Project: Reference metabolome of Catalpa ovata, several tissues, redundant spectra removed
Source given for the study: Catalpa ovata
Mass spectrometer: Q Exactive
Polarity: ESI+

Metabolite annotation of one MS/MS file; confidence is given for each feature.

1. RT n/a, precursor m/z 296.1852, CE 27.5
{55.055: 0.09 C4H7+ / 60.045: 0.09 C2H6NO+ / 100.112: 1.00 C6H14N+ / 107.049: 0.66 C7H7O+ / 121.065: 0.09 C8H9O+ / 142.123: 0.15 C8H16NO+ / 177.127: 0.52 C12H17O+ / 191.143: 0.10 C13H19O+ / 237.148: 0.36 C14H21O3+ / 296.185: 0.49 C16H26NO4+ precursor}
Interpretation: Composition C16H26NO4+; not identified further.

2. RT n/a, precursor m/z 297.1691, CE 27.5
{55.055: 0.67 C4H7+ / 57.034: 0.46 C3H5O+ / 67.055: 0.77 C5H7+ / 79.055: 0.67 C6H7+ / 81.070: 0.65 C6H9+ / 93.070: 0.43 C7H9+ / 97.102: 0.46 C7H13+ / 125.096: 0.46 C8H13O+ / 223.132: 1.00 C13H19O3+ / 297.169: 0.57 C16H25O5+ precursor}
Interpretation: Composition C16H25O5+; not identified further.

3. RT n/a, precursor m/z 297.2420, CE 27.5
{55.055: 0.17 C4H7+ / 57.071: 0.19 C4H9+ / 67.055: 0.29 C5H7+ / 69.071: 0.17 C5H9+ / 71.086: 0.17 C5H11+ / 81.070: 0.35 C6H9+ / 95.086: 0.31 C7H11+ / 109.101: 0.18 C8H13+ / 183.138: 1.00 C11H19O2+ / 251.236: 0.22 C17H31O+}
Interpretation: Composition C18H33O3+; not identified further.

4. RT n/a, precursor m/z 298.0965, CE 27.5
{61.011: 0.05 C2H5S+ / 136.062: 1.00 C5H6N5+ protonated adenine}
Interpretation: Putatively 5'-methylthioadenosine (C11H15N5O3S, [M+H]+): CSCC1OC(n2cnc3c(N)ncnc32)C(O)C1O

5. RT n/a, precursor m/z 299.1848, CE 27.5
{55.055: 0.31 C4H7+ / 69.034: 0.31 C4H5O+ / 69.071: 1.00 C5H9+ / 81.070: 0.67 C6H9+ / 93.070: 0.42 C7H9+ / 105.070: 0.36 C8H9+ / 111.117: 0.97 C8H15+ / 147.117: 0.34 C11H15+ / 263.164: 0.36 C16H23O3+ / 299.184: 0.46 C16H27O5+ precursor}
Interpretation: Composition C16H27O5+; not identified further.

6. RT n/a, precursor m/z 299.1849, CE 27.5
{67.055: 0.68 C5H7+ / 79.055: 0.98 C6H7+ / 81.070: 0.59 C6H9+ / 91.055: 0.74 C7H7+ / 93.070: 1.00 C7H9+ / 95.086: 0.41 C7H11+ / 105.070: 0.58 C8H9+ / 119.086: 0.41 C9H11+ / 147.117: 0.74 C11H15+ / 281.175: 0.70 C16H25O4+}
Interpretation: Composition C16H27O5+; not identified further.

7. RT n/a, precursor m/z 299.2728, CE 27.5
{67.055: 0.24 C5H7+ / 81.070: 0.39 C6H9+ / 95.086: 0.56 C7H11+ / 107.086: 0.24 C8H11+ / 109.101: 0.36 C8H13+ / 121.101: 0.23 C9H13+ / 147.117: 0.21 C11H15+ / 161.132: 0.25 C12H17+ / 203.179: 0.22 C15H23+ / 299.273: 1.00 C22H35+ precursor}
Interpretation: Composition C22H35+; not identified further.

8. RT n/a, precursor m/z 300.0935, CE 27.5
{136.062: 1.00 C5H6N5+ / 151.062: 0.04 C6H7N4O+ / 164.057: 0.06 C6H6N5O+ / 168.088: 0.07 C6H10N5O+ / 178.072: 0.19 C7H8N5O+ / 300.094: 0.05 C10H14N5O6+ precursor}
Interpretation: Likely formula C10H13N5O6 ([M+H]+, ion C10H14N5O6+).

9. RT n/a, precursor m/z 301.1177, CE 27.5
{199.123: 0.07 C13H15N2+ / 210.091: 0.06 C14H12NO+ / 211.086: 0.05 C13H11N2O+ / 212.092: 0.09 C10H14NO4+ / 227.117: 0.28 C14H15N2O+ / 240.089: 0.10 C14H12N2O2+• / 241.097: 0.07 C14H13N2O2+ / 255.112: 1.00 C15H15N2O2+ / 283.107: 0.12 C16H15N2O3+ / 301.118: 0.18 C16H17N2O4+ precursor}
Interpretation: Likely formula C16H16N2O4 ([M+H]+, ion C16H17N2O4+).

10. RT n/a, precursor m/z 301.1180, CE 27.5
{136.076: 0.07 C8H10NO+ / 199.123: 0.07 C13H15N2+ / 210.091: 0.06 C14H12NO+ / 211.087: 0.05 C13H11N2O+ / 212.093: 0.09 C10H14NO4+ / 227.118: 0.29 C14H15N2O+ / 240.089: 0.11 C14H12N2O2+• / 255.113: 1.00 C15H15N2O2+ / 283.107: 0.09 C16H15N2O3+ / 301.114: 0.20}
Interpretation: Likely formula C16H16N2O4 ([M+H]+, ion C16H17N2O4+).

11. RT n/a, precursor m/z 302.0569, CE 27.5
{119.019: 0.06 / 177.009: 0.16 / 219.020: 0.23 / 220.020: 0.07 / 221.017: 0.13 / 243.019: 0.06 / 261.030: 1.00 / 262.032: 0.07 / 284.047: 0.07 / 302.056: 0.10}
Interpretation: Unassigned.

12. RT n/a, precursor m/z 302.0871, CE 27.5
{69.034: 0.05 C4H5O+ / 81.034: 0.06 C5H5O+ / 85.029: 0.08 C4H5O2+ / 140.034: 1.00 C6H6NO3+}
Interpretation: Likely formula C12H15NO8 ([M+H]+, ion C12H16NO8+).
Ranked candidates for C12H15NO8 [M+H]+: O=C(O)c1cn(C2OC(CO)C(O)C(O)C2O)ccc1=O (in silico), p=0.10; O=C(O)c1cnccc1OC1OC(CO)C(O)C(O)C1O, p=0.07; none of these, p=0.83

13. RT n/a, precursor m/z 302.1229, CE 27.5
{67.055: 0.36 C5H7+ / 69.034: 0.18 C4H5O+ / 85.029: 0.45 C4H5O2+ / 95.050: 0.53 C6H7O+ / 97.029: 0.37 C5H5O2+ / 112.076: 0.35 C6H10NO+ / 140.070: 1.00 C7H10NO2+ / 182.081: 0.63 C9H12NO3+ / 206.081: 0.12 C11H12NO3+ / 248.092: 0.10 C13H14NO4+}
Interpretation: Composition C13H20NO7+; not identified further.

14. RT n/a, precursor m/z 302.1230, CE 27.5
{72.081: 1.00 C4H10N+ / 85.029: 0.95 C4H5O2+ / 86.097: 0.32 C5H12N+ / 97.029: 0.45 C5H5O2+ / 136.076: 0.19 C8H10NO+ / 140.071: 0.44 C7H10NO2+ / 143.118: 0.65 / 171.113: 0.30 / 182.081: 0.69 C9H12NO3+ / 206.081: 0.28 C11H12NO3+}
Interpretation: Likely formula C13H19NO7 ([M+H]+, ion C13H20NO7+).
Ranked candidates for C13H19NO7 [M+H]+: CCC1=C(C)C(=O)N(C2OC(CO)C(O)C(O)C2O)C1=O, p=0.26; none of these, p=0.74

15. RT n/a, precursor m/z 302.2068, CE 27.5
{55.055: 0.06 C4H7+ / 72.081: 1.00 C4H10N+ / 86.097: 0.25 C5H12N+ / 132.102: 0.07 C6H14NO2+ / 143.118: 0.69 C7H15N2O+ / 157.133: 0.07 C8H17N2O+ / 171.113: 0.27 C8H15N2O2+}
Interpretation: Likely formula C14H27N3O4 ([M+H]+, ion C14H28N3O4+).
Ranked candidates for C14H27N3O4 [M+H]+: Ala-Val-Ile, CCC(C)C(NC(=O)C(NC(=O)C(C)N)C(C)C)C(=O)O, p=0.18; Ala-Val-Leu, CC(C)CC(NC(=O)C(NC(=O)C(C)N)C(C)C)C(=O)O, p=0.12; none of these, p=0.70

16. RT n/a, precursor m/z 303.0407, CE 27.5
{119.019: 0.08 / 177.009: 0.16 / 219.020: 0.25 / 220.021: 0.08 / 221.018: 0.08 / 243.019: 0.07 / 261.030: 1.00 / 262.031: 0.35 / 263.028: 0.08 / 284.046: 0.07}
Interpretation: Not annotated.

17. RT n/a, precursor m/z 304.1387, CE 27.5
{69.034: 0.20 C4H5O+ / 69.071: 0.50 C5H9+ / 71.086: 0.24 C5H11+ / 85.029: 0.85 C4H5O2+ / 97.029: 0.54 C5H5O2+ / 114.092: 0.22 C6H12NO+ / 127.039: 0.17 C6H7O3+ / 142.086: 1.00 C7H12NO2+ / 184.097: 0.89 C9H14NO3+ / 208.096: 0.18 C11H14NO3+}
Interpretation: Composition C13H22NO7+; not identified further.

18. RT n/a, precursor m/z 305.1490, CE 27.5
{67.055: 0.07 C5H7+ / 81.070: 0.10 C6H9+ / 93.070: 0.06 C7H9+ / 95.086: 0.07 C7H11+ / 124.076: 0.09 C7H10NO+ / 136.076: 1.00 C8H10NO+ / 152.071: 0.20 C8H10NO2+ / 164.070: 0.71 C9H10NO2+ / 182.081: 0.15 C9H12NO3+ / 287.138: 0.06}
Interpretation: Composition C16H21N2O4+; not identified further.

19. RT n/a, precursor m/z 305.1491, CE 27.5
{108.081: 0.17 C7H10N+ / 124.076: 0.11 C7H10NO+ / 136.075: 1.00 C8H10NO+ / 142.086: 0.10 C7H12NO2+ / 164.070: 0.43 C9H10NO2+ / 241.133: 0.24 C15H17N2O+ / 259.144: 0.31 C15H19N2O2+ / 269.128: 0.42 C16H17N2O2+ / 287.138: 0.40 C16H19N2O3+ / 305.149: 0.76 C16H21N2O4+ precursor}
Interpretation: Likely formula C16H20N2O4 ([M+H]+, ion C16H21N2O4+).

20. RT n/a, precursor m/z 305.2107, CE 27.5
{67.055: 0.52 C5H7+ / 79.055: 0.15 C6H7+ / 81.070: 0.12 C6H9+ / 91.055: 0.17 C7H7+ / 93.070: 0.14 C7H9+ / 95.050: 1.00 C6H7O+ / 95.086: 0.09 C7H11+ / 105.070: 0.12 C8H9+ / 131.086: 0.09 C10H11+ / 273.185: 0.21 C18H25O2+}
Interpretation: Composition C19H29O3+; not identified further.
